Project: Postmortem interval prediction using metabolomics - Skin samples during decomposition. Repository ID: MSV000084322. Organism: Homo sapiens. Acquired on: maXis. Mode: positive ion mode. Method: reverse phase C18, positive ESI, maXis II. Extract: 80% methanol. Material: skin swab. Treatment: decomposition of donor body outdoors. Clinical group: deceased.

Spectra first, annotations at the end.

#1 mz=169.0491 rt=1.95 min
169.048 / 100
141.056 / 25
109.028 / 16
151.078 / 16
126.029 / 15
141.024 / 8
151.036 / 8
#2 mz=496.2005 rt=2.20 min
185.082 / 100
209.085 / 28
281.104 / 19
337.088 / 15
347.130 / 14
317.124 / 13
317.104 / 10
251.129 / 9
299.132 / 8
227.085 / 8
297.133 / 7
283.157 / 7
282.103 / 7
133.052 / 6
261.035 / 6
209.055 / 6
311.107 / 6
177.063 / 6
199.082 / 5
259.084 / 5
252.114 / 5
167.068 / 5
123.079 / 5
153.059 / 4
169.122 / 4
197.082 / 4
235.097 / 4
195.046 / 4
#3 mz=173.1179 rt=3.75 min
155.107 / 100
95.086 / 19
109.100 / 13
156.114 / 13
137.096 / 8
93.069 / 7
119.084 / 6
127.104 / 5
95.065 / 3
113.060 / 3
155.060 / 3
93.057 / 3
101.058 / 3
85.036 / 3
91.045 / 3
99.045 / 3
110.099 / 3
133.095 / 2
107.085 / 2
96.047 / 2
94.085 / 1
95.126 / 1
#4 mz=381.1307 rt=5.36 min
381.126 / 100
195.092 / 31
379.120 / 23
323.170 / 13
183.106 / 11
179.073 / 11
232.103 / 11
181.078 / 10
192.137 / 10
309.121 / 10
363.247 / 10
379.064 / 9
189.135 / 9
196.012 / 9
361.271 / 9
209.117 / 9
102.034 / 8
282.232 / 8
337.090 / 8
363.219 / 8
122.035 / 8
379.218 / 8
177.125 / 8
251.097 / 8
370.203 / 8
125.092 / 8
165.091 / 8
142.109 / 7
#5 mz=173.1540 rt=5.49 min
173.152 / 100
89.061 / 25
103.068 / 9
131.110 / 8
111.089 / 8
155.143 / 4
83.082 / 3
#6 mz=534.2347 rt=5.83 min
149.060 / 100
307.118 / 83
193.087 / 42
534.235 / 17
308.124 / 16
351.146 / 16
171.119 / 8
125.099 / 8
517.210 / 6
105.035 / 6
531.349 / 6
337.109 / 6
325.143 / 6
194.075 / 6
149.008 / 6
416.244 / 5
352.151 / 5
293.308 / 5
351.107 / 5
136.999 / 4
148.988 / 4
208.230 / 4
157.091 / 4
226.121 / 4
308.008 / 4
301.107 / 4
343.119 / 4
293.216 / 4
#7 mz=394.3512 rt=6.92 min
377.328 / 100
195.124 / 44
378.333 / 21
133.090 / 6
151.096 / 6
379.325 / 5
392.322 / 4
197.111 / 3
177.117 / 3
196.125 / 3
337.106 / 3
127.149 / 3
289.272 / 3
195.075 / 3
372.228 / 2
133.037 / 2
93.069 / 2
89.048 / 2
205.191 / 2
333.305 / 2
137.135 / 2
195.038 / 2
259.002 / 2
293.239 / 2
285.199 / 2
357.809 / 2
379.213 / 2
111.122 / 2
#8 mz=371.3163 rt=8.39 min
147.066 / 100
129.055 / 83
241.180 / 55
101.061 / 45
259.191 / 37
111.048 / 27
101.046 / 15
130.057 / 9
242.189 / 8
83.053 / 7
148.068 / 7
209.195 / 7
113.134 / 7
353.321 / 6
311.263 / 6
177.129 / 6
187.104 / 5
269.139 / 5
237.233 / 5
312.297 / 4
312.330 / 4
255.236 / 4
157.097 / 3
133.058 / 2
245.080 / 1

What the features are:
1 (169.0491): Ion C8H9O4+, likely [M+H]+ of C8H8O4; structure open.
Peaks:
  109.028 = C6H5O2+ (loss of C2H4O2)
  141.056 = C7H9O3+ (loss of CO)
  169.048 = C8H9O4+ (precursor)
Structure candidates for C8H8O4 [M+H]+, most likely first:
  2,6-Dimethoxyquinone, COC1=CC(=O)C=C(OC)C1=O (0.45)
  (4-methoxy-6-oxocyclohexa-1,3-dien-1-yl) formate, COC1=CC=C(OC=O)C(=O)C1 (0.10)
  2-hydroxy-5-methoxy-3-methylcyclohexa-2,5-diene-1,4-dione, COC1=CC(=O)C(O)=C(C)C1=O (0.06)
  none of these (0.39)
2 (496.2005): Ion formula C20H34NO13+; adduct and structure open.
Peaks:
  123.079 = C8H11O+
  169.122 = C10H17O2+
  185.082 = C9H13O4+
  195.046 = C13H7O2+
  197.082 = C10H13O4+
  199.082 = C6H15O7+
  227.085 = C18H11+
  235.097 = C13H15O4+
  251.129 = C14H19O4+
  297.133 = C15H21O6+ (loss of C5H13NO7)
  299.132 = C11H23O9+ (loss of C9H11NO4)
  317.104 = C17H17O6+ (loss of C3H17NO7)
  317.124 = C14H21O8+ (loss of C6H13NO5)
  347.130 = C15H23O9+ (loss of C5H11NO4)
3 (173.1179): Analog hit: delta-Decalactone | CCCCCC1CCCC(=O)O1 | [M+H]+ | delta +1.9793 | +O -CH2. 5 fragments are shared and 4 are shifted. Likely C9H16O3, observed as [M+H]+. The formula is firmer than the structure.
Peaks:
  93.069 = C7H9+ (loss of C2H8O3)
  95.086 = C7H11+ (loss of C2H6O3)
  99.045 = C5H7O2+ (loss of C4H10O)
  107.085 = C8H11+ (loss of CH6O3)
  109.100 = C8H13+ (loss of CH2O2 + H2O)
  137.096 = C9H13O+ (loss of 2 H2O)
  155.107 = C9H15O2+ (loss of H2O)
4 (381.1307): No annotation.
5 (173.1540): Ion C10H21O2+, likely [M+H]+ of C10H20O2; structure open.
Peaks:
  155.143 = C10H19O+ (loss of H2O)
  173.152 = C10H21O2+ (precursor)
Structure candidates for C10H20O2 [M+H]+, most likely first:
  Capric acid, CCCCCCCCCC(=O)O (0.29)
  Hexyl butyrate, CCCCCCOC(=O)CCC (0.08)
  Hexyl isobutyrate, CCCCCCOC(=O)C(C)C (0.05)
  none of these (0.58)
6 (534.2347): Ion C27H36NO10+, likely [M+NH4]+ of C27H32O10; structure open. Confidence 0.91.
Peaks:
  105.035 = C7H5O+
  149.008 = C4H5O6+
  149.060 = C9H9O2+
  193.087 = C11H13O3+
  226.121 = C15H16NO+
  307.118 = C16H19O6+
  325.143 = C20H21O4+
  351.107 = C17H19O8+ (loss of C10H17NO2)
  351.146 = C18H23O7+ (loss of C9H13NO3)
  416.244 = C24H34NO5+ (loss of C3H2O5)
  517.210 = C27H33O10+ (loss of NH3)
  534.235 = C27H36NO10+ (precursor)
Structure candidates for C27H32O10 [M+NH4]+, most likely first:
  O=C(CCCC(=O)OCCOCCOC(=O)c1ccccc1)OCCOCCOC(=O)c1ccccc1 (in silico) (0.20)
  none of these (0.80)
7 (394.3512): Ion C21H48NO5+, likely [M+NH4]+ of C21H44O5; structure open. Class: Organooxygen compounds.
Peaks:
  151.096 = C6H15O4+
  195.124 = C8H19O5+ (loss of C13H29N)
  377.328 = C21H45O5+ (loss of NH3)
Structure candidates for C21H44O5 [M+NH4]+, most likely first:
  2-[2-[2-(2-tridecoxyethoxy)ethoxy]ethoxy]ethanol, CCCCCCCCCCCCCOCCOCCOCCOCCO (0.24)
  2-[2-[2-[2-(11-methyldodecoxy)ethoxy]ethoxy]ethoxy]ethanol, CC(C)CCCCCCCCCCOCCOCCOCCOCCO (0.10)
  CCCCCCCCCC(C)CCOCCOCCOCCOCCO (in silico) (0.03)
  none of these (0.63)
8 (371.3163): Formula C22H42O4, ion [M+H]+. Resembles Di(2-ethylhexyl) adipate (CCCCC(CC)COC(=O)CCCCC(=O)OCC(CC)CCCC) but not peak for peak; possibly an isomer.
Peaks:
  101.061 = C5H9O2+
  129.055 = C6H9O3+
  147.066 = C6H11O4+
  241.180 = C14H25O3+ (loss of C8H18O)
  259.191 = C14H27O4+ (loss of C8H16)
